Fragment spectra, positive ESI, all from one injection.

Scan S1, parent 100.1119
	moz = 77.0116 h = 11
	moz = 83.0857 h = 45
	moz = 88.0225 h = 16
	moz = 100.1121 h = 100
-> Ion formula C6H14N+; adduct and structure open. Retention time: 50 s.

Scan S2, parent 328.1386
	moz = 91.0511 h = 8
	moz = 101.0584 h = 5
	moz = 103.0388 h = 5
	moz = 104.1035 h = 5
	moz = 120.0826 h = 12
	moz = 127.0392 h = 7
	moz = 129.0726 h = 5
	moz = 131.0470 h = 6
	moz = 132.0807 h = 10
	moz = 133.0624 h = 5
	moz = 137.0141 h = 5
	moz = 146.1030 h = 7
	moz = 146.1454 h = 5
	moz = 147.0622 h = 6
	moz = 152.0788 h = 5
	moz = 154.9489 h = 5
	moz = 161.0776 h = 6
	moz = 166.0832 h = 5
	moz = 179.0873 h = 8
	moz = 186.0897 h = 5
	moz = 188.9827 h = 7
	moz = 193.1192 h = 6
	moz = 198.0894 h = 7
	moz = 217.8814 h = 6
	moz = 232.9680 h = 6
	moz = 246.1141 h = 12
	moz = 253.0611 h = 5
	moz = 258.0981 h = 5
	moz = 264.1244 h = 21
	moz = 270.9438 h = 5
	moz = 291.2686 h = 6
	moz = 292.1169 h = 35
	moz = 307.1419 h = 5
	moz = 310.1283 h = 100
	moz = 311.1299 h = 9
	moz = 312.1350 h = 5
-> Ion formula C15H22NO7+; adduct and structure open. Retention time: 95 s.

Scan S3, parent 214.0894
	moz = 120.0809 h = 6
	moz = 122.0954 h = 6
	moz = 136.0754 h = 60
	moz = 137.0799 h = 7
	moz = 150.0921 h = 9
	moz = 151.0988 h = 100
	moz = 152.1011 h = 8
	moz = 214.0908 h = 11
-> Likely formula C10H15NO2S ([M+H]+, ion C10H16NO2S+). Retention time: 126 s.
Possible structures for C10H15NO2S [M+H]+ (probability): 4-methoxy-3,5-dimethyl-2-(methylsulfinylmethyl)pyridine, COc1c(C)cnc(CS(C)=O)c1C: 0.15; something else: 0.85

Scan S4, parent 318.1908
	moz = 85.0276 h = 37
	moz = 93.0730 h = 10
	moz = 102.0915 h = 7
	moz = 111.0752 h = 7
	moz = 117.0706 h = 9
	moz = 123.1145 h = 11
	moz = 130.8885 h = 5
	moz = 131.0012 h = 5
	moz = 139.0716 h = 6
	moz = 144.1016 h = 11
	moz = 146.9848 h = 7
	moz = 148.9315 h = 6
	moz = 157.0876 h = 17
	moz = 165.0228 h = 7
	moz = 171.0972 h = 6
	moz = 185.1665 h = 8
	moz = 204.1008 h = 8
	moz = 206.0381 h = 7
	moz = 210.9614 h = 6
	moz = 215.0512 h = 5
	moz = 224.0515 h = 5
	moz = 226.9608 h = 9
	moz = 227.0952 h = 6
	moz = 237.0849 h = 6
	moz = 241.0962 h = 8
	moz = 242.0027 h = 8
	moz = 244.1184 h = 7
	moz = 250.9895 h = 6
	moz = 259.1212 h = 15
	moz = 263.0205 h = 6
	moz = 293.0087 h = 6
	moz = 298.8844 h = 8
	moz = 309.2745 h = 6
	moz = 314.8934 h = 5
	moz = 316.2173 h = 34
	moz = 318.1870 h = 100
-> Fragments are those of a acylcarnitine. Mass fits CAR 8:1;O2, C15H27NO6, as [M+H]+. The places of the oxygens and of any double bond are not determined. Retention time: 158 s.

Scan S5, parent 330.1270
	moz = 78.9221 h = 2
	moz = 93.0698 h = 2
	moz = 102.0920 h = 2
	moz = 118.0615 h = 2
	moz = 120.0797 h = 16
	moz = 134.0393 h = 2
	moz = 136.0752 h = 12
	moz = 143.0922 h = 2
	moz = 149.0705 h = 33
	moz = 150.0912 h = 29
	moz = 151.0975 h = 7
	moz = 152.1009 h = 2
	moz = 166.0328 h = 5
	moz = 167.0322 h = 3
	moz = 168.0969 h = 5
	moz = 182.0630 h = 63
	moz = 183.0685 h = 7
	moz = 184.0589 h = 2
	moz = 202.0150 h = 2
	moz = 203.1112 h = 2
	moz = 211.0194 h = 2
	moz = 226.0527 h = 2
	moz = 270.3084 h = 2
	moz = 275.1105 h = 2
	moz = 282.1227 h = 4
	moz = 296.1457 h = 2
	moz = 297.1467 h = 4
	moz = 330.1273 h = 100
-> Ufiprazole, COc1ccc2nc(SCc3ncc(C)c(OC)c3C)[nH]c2c1 or a close isomer (C17H19N3O2S, [M+H]+). Class: Benzimidazoles. Retention time: 231 s.
Possible structures for C17H19N3O2S [M+H]+ (probability): Ufiprazole, COc1ccc2nc(SCc3ncc(C)c(OC)c3C)[nH]c2c1: 0.48; something else: 0.52

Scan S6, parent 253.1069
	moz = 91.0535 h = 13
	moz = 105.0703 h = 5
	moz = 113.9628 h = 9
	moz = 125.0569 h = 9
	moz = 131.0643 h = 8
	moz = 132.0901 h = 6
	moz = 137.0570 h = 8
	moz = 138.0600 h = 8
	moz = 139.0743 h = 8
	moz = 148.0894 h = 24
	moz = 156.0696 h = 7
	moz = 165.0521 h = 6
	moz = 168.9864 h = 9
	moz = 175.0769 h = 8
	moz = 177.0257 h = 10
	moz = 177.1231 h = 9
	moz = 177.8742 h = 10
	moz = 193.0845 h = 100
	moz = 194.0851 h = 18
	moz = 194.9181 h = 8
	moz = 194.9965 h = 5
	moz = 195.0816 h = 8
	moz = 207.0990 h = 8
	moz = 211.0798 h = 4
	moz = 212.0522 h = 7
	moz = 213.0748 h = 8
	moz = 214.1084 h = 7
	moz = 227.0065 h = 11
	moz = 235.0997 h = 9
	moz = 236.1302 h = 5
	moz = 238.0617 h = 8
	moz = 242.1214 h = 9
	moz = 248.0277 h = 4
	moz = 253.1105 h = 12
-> Ion formula C13H17O5+; adduct and structure open. Retention time: 244 s.

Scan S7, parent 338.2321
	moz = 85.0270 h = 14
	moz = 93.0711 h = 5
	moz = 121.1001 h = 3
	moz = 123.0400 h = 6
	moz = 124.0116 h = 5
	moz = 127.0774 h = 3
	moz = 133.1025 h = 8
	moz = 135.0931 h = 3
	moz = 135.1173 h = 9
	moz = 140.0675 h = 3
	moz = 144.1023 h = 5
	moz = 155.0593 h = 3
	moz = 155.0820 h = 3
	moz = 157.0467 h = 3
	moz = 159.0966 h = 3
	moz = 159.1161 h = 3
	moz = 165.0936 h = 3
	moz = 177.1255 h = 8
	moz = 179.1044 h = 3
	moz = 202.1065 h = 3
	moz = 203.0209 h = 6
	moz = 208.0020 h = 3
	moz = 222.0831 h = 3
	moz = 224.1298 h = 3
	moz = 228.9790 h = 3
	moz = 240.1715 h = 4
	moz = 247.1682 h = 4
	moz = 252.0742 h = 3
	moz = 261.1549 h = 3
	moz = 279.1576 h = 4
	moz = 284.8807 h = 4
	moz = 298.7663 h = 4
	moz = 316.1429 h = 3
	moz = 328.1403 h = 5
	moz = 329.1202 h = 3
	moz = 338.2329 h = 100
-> acylcarnitine; CAR 12:3; C19H31NO4; [M+H]+. Double-bond position and branching are not determined. Retention time: 308 s.

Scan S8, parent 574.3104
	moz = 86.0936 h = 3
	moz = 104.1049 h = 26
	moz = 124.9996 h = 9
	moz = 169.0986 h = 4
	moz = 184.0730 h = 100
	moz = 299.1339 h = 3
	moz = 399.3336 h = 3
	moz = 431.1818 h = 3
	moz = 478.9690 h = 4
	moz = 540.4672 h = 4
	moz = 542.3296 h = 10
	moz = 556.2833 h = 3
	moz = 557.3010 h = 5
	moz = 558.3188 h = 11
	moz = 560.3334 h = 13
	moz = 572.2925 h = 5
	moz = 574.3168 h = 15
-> Ion formula C26H50NNaO9P+; adduct and structure open. Another ion of the same compound would help confirm this. Retention time: 329 s.

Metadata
Organism: Homo sapiens
Acquired on: maXis 4G
Preparation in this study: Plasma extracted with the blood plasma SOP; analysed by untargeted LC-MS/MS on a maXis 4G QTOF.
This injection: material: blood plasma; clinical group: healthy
Dataset: Nobel twin study blood plasma
